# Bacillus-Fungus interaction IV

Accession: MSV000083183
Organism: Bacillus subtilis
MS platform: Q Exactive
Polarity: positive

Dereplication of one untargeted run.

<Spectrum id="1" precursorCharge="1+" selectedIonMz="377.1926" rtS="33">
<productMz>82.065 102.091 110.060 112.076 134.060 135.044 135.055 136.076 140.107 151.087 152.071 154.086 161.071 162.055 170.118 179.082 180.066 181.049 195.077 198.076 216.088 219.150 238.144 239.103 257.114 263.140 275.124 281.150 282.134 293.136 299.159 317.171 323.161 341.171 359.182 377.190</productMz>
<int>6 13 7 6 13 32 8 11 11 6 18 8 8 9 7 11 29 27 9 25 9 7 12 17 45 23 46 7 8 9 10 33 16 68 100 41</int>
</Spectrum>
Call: C16H29N2O8+; most likely C16H28N2O8 as [M+H]+. No structure assigned. Likely class: Organooxygen compounds.
Annotated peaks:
- 82.065 C5H8N+
- 102.091 C5H12NO+
- 110.060 C6H8NO+
- 112.076 C6H10NO+
- 134.060 C8H8NO+
- 135.044 C8H7O2+
- 135.055 C7H7N2O+
- 136.076 C8H10NO+
- 140.107 C8H14NO+
- 151.087 C8H11N2O+
- 152.071 C8H10NO2+
- 154.086 C8H12NO2+
- 161.071 C9H9N2O+
- 162.055 C9H8NO2+
- 170.118 C9H16NO2+
- 179.082 C9H11N2O2+
- 180.066 C9H10NO3+
- 181.049 C9H9O4+
- 195.077 C9H11N2O3+
- 198.076 C9H12NO4+
- 216.088 C9H14NO5+
- 219.150 C13H19N2O+
- 238.144 C13H20NO3+
- 257.114 C11H17N2O5+
- 263.140 C14H19N2O3+
- 275.124 C11H19N2O6+
- 281.150 C14H21N2O4+ (C2H8O4 lost)
- 282.134 C14H20NO5+ (C2H9NO3 lost)
- 317.171 C14H25N2O6+ (C2H4O2 lost)
- 323.161 C16H23N2O5+ (3 H2O lost)
- 341.171 C16H25N2O6+ (2 H2O lost)
- 359.182 C16H27N2O7+ (H2O lost)
- 377.190 precursor

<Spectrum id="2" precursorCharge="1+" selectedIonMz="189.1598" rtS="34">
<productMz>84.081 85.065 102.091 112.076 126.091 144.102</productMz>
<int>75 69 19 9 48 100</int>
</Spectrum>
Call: The ion is C9H21N2O2+.
Annotated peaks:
- 84.081 C5H10N+
- 85.065 C5H9O+
- 102.091 C5H12NO+ (C4H9NO lost)
- 112.076 C6H10NO+ (C3H11NO lost)
- 126.091 C7H12NO+ (C2H9NO lost)
- 144.102 C7H14NO2+ (C2H7N lost)
Structure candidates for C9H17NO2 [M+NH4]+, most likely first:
- N-(4-oxopentyl)butanamide, CCCC(=O)NCCCC(C)=O 0.45
- other 0.55

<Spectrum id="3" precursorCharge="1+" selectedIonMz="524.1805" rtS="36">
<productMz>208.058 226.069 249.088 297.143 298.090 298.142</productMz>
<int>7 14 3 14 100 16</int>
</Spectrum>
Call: Unknown.

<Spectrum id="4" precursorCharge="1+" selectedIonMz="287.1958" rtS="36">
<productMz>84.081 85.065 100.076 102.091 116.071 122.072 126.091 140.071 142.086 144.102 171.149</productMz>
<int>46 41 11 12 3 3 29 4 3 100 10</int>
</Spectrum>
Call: The ion is C14H27N2O4+.
Annotated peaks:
- 84.081 C5H10N+
- 85.065 C5H9O+
- 100.076 C5H10NO+
- 102.091 C5H12NO+
- 126.091 C7H12NO+
- 144.102 C7H14NO2+
- 171.149 C9H19N2O+

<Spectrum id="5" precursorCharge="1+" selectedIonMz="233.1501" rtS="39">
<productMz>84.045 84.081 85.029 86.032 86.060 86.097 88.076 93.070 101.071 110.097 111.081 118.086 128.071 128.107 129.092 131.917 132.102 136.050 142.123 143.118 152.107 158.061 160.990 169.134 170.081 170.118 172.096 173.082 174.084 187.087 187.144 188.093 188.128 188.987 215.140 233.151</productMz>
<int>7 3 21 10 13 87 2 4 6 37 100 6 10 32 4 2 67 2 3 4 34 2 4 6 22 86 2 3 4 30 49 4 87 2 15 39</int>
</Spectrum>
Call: The ion is C10H21N2O4+.
Annotated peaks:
- 84.045 C4H6NO+
- 85.029 C4H5O2+
- 86.060 C4H8NO+
- 86.097 C5H12N+
- 93.070 C7H9+
- 101.071 C4H9N2O+
- 110.097 C7H12N+
- 111.081 C7H11O+
- 118.086 C5H12NO2+
- 128.071 C6H10NO2+
- 128.107 C7H14NO+
- 129.092 C7H13O2+
- 132.102 C6H14NO2+
- 143.118 C7H15N2O+ (C3H6O3 lost)
- 152.107 C9H14NO+ (CH7NO3 lost)
- 169.134 C9H17N2O+ (CH2O2 + H2O lost)
- 170.081 C8H12NO3+ (C2H9NO lost)
- 170.118 C9H16NO2+ (CH5NO2 lost)
- 187.144 C9H19N2O2+ (CH2O2 lost)
- 188.128 C9H18NO3+ (CH3NO lost)
- 215.140 C10H19N2O3+ (H2O lost)
- 233.151 precursor

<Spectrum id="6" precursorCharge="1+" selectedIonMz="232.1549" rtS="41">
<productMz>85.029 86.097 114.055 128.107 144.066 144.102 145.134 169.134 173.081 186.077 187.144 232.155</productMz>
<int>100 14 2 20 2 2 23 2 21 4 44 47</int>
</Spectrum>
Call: Level 3: CAR 4:0 | C11H21NO4 | [M+H]+.
Annotated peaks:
- 85.029 C4H5O2+
- 86.097 C5H12N+
- 128.107 C7H14NO+
- 173.081 C8H13O4+ (C3H9N lost)
- 232.155 precursor

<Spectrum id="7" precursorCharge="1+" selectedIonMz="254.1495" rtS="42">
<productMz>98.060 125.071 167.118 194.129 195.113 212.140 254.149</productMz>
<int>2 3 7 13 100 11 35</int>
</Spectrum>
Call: C12H20N3O3+; most likely C12H19N3O3 as [M+H]+. No structure assigned.
Annotated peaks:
- 167.118 C9H15N2O+ (C3H5NO2 lost)
- 194.129 C10H16N3O+ (C2H4O2 lost)
- 195.113 C10H15N2O2+ (C2H5NO lost)
- 212.140 C10H18N3O2+ (C2H2O lost)
- 254.149 precursor
Structure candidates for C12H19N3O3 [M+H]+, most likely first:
- CC(=O)NCCCC1NC(=O)C2CCCN2C1=O (in silico) 0.22
- other 0.78

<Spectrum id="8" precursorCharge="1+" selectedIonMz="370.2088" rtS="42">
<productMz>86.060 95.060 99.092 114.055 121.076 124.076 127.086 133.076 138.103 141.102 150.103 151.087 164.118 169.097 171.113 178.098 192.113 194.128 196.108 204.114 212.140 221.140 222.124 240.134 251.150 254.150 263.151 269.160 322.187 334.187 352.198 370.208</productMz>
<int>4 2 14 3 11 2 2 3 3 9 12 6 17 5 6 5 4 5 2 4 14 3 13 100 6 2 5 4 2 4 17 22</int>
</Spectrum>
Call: C16H28N5O5+; most likely C16H27N5O5 as [M+H]+. No structure assigned.
Annotated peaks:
- 99.092 C5H11N2+
- 121.076 C7H9N2+
- 141.102 C7H13N2O+
- 150.103 C8H12N3+
- 151.087 C8H11N2O+
- 164.118 C9H14N3+
- 169.097 C8H13N2O2+
- 171.113 C8H15N2O2+
- 178.098 C9H12N3O+
- 192.113 C10H14N3O+
- 194.128 C10H16N3O+
- 204.114 C11H14N3O+
- 212.140 C10H18N3O2+
- 222.124 C11H16N3O2+
- 240.134 C11H18N3O3+
- 251.150 C12H19N4O2+
- 263.151 C13H19N4O2+
- 269.160 C12H21N4O3+
- 334.187 C16H24N5O3+ (2 H2O lost)
- 352.198 C16H26N5O4+ (H2O lost)
- 370.208 precursor

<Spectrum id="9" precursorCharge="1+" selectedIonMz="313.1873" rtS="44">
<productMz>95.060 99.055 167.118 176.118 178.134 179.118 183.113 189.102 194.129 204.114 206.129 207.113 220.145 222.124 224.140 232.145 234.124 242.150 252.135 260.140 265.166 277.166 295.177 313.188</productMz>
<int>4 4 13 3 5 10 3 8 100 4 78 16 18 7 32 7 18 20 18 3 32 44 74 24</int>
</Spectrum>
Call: C14H25N4O4+; most likely C14H24N4O4 as [M+H]+. No structure assigned. Likely class: Carboxylic acids and derivatives.
Annotated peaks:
- 99.055 C4H7N2O+
- 167.118 C9H15N2O+
- 178.134 C10H16N3+
- 179.118 C10H15N2O+
- 189.102 C11H13N2O+
- 194.129 C10H16N3O+
- 206.129 C11H16N3O+
- 207.113 C11H15N2O2+
- 220.145 C12H18N3O+ (C2H7NO3 lost)
- 222.124 C11H16N3O2+ (C3H9NO2 lost)
- 224.140 C11H18N3O2+ (C3H7NO2 lost)
- 232.145 C13H18N3O+ (CH7NO3 lost)
- 234.124 C12H16N3O2+ (C2H9NO2 lost)
- 242.150 C11H20N3O3+ (C3H5NO lost)
- 252.135 C12H18N3O3+ (C2H7NO lost)
- 265.166 C13H21N4O2+ (CH4O2 lost)
- 277.166 C14H21N4O2+ (2 H2O lost)
- 295.177 C14H23N4O3+ (H2O lost)
- 313.188 precursor

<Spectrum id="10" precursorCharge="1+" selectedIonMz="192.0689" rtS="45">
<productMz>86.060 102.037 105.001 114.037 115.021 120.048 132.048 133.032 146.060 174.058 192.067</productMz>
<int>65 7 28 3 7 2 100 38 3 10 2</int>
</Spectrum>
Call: The ion is C7H14NO3S+. Likely class: Carboxylic acids and derivatives.
Annotated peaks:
- 86.060 C4H8NO+
- 102.037 C4H8NS+ (C3H6O3 lost)
- 105.001 C3H5O2S+ (C4H9NO lost)
- 115.021 C5H7OS+ (C2H7NO2 lost)
- 132.048 C5H10NOS+ (C2H4O2 lost)
- 133.032 C5H9O2S+ (C2H5NO lost)
- 174.058 C7H12NO2S+ (H2O lost)

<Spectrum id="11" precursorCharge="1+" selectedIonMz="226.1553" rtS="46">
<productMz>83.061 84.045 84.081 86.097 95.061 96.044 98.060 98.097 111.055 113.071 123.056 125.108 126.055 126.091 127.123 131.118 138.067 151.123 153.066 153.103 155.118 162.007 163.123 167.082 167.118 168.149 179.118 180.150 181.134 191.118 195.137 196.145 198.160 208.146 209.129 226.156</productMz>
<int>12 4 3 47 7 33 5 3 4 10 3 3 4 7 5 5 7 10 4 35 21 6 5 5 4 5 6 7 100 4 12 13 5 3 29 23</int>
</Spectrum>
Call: C11H20N3O2+; most likely C11H19N3O2 as [M+H]+. No structure assigned.
Annotated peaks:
- 83.061 C4H7N2+
- 86.097 C5H12N+
- 95.061 C5H7N2+
- 96.044 C5H6NO+
- 98.060 C5H8NO+
- 111.055 C5H7N2O+
- 113.071 C5H9N2O+
- 126.055 C6H8NO2+
- 126.091 C7H12NO+
- 127.123 C7H15N2+ (C4H5NO2 lost)
- 131.118 C6H15N2O+ (C5H5NO lost)
- 138.067 C6H8N3O+ (C5H12O lost)
- 151.123 C9H15N2+ (C2H5NO2 lost)
- 153.066 C7H9N2O2+ (C4H11N lost)
- 153.103 C8H13N2O+ (C3H7NO lost)
- 155.118 C8H15N2O+ (C3H5NO lost)
- 163.123 C10H15N2+ (CH5NO2 lost)
- 167.082 C8H11N2O2+ (C3H9N lost)
- 168.149 C9H18N3+ (C2H2O2 lost)
- 179.118 C10H15N2O+ (CH5NO lost)
- 180.150 C10H18N3+ (CH2O2 lost)
- 181.134 C10H17N2O+ (CH3NO lost)
- 195.137 C10H17N3O+•
- 196.145 C10H18N3O+ (CH2O lost)
- 198.160 C10H20N3O+ (CO lost)
- 209.129 C11H17N2O2+ (NH3 lost)
- 226.156 precursor

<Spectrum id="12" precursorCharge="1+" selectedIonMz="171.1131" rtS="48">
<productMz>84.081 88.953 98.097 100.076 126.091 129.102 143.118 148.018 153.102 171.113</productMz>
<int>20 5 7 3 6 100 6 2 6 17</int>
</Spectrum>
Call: C8H15N2O2+; most likely C8H14N2O2 as [M+H]+. No structure assigned. Likely class: Carboxylic acids and derivatives.
Annotated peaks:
- 84.081 C5H10N+ (C3H5NO2 lost)
- 98.097 C6H12N+ (C2H3NO2 lost)
- 126.091 C7H12NO+ (CH3NO lost)
- 129.102 C6H13N2O+ (C2H2O lost)
- 143.118 C7H15N2O+ (CO lost)
- 153.102 C8H13N2O+ (H2O lost)
- 171.113 precursor
Structure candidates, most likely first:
- N-(2-oxoazepan-3-yl)acetamide, CC(=O)NC1CCCCNC1=O as [M+H]+ 0.35
- N-[(3R)-1-methyl-2-oxopiperidin-3-yl]acetamide, CC(=O)NC1CCCN(C)C1=O as [M+H]+ 0.13
- N-alpha-acetyllysine, CC(=O)NC(CCCCN)C(=O)O as [M+H-H2O]+ 0.07
- other 0.45

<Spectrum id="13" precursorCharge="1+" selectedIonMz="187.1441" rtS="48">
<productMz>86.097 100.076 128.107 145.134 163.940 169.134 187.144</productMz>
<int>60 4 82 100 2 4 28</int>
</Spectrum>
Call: The ion is C9H19N2O2+. Likely class: Carboxylic acids and derivatives.
Annotated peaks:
- 86.097 C5H12N+
- 128.107 C7H14NO+ (C2H5NO lost)
- 145.134 C7H17N2O+ (C2H2O lost)
- 187.144 precursor

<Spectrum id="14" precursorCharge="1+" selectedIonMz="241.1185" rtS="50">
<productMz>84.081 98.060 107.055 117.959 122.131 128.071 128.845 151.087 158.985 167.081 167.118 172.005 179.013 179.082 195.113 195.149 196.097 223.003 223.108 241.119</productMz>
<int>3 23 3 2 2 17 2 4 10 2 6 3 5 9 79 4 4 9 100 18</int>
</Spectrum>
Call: C11H17N2O4+; most likely C11H16N2O4 as [M+H]+. No structure assigned. Likely class: Carboxylic acids and derivatives.
Annotated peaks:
- 98.060 C5H8NO+
- 128.071 C6H10NO2+
- 167.118 C9H15N2O+ (C2H2O3 lost)
- 179.082 C9H11N2O2+ (C2H6O2 lost)
- 195.113 C10H15N2O2+ (CH2O2 lost)
- 196.097 C10H14NO3+ (CH3NO lost)
- 223.108 C11H15N2O3+ (H2O lost)
- 241.119 precursor
Structure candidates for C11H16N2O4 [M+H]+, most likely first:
- Matsudipeptide A, CC1OOC(C)N2C(=O)C3CCCN3C(=O)C12 0.13
- O=C(O)CCCC1NC(=O)C2CCCN2C1=O (in silico) 0.09
- O=C1C2CCCN2C(=O)C2(O)CCCC(O)N12 (in silico) 0.04
- other 0.74

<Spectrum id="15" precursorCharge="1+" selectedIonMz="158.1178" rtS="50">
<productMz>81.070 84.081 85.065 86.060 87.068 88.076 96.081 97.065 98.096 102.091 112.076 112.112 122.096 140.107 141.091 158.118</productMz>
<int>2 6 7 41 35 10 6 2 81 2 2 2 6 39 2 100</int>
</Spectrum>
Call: C8H16NO2+; most likely C8H15NO2 as [M+H]+. No structure assigned.
Annotated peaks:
- 84.081 C5H10N+ (C3H6O2 lost)
- 85.065 C5H9O+ (C3H7NO lost)
- 86.060 C4H8NO+ (C4H8O lost)
- 88.076 C4H10NO+ (C4H6O lost)
- 96.081 C6H10N+ (C2H6O2 lost)
- 98.096 C6H12N+ (C2H4O2 lost)
- 122.096 C8H12N+ (2 H2O lost)
- 140.107 C8H14NO+ (H2O lost)
- 158.118 precursor

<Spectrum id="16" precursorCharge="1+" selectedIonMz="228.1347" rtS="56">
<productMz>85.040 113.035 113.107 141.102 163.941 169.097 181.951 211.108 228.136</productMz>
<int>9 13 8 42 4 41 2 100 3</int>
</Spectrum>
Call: C10H18N3O3+; most likely C10H17N3O3 as [M+H]+. No structure assigned.
Annotated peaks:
- 85.040 C3H5N2O+
- 113.035 C4H5N2O2+
- 113.107 C6H13N2+
- 141.102 C7H13N2O+ (C3H5NO2 lost)
- 169.097 C8H13N2O2+ (C2H5NO lost)
- 211.108 C10H15N2O3+ (NH3 lost)
- 228.136 precursor
Structure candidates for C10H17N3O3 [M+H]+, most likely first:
- Cordycedipeptide A, CCC(C)C1NC(=O)C(CC(N)=O)NC1=O 0.39
- CC(C)CC1NC(=O)C(CC(N)=O)NC1=O 0.20
- other 0.41

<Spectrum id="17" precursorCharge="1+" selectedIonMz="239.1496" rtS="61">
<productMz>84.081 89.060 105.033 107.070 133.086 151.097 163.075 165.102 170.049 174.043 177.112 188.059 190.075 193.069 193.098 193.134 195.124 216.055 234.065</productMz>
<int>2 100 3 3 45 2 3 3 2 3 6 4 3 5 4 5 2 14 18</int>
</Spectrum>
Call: The ion is C10H23O6+. May be an in-source fragment.
Annotated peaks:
- 89.060 C4H9O2+
- 133.086 C6H13O3+
- 177.112 C8H17O4+ (C2H6O2 lost)

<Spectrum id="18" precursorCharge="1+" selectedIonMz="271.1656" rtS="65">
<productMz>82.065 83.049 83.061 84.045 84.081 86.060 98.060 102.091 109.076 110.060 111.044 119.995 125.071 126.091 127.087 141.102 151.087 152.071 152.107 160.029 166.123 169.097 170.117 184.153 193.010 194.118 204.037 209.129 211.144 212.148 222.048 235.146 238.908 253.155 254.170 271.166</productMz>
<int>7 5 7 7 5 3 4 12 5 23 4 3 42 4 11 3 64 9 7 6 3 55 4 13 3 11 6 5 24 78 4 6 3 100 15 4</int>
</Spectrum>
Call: The ion is C13H23N2O4+.
Annotated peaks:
- 82.065 C5H8N+
- 83.049 C5H7O+
- 83.061 C4H7N2+
- 84.045 C4H6NO+
- 84.081 C5H10N+
- 98.060 C5H8NO+
- 102.091 C5H12NO+
- 109.076 C6H9N2+
- 110.060 C6H8NO+
- 125.071 C6H9N2O+
- 127.087 C6H11N2O+
- 151.087 C8H11N2O+
- 152.071 C8H10NO2+
- 152.107 C9H14NO+
- 169.097 C8H13N2O2+
- 194.118 C11H16NO2+ (C2H7NO2 lost)
- 209.129 C11H17N2O2+ (C2H6O2 lost)
- 211.144 C11H19N2O2+ (C2H4O2 lost)
- 253.155 C13H21N2O3+ (H2O lost)
- 271.166 precursor
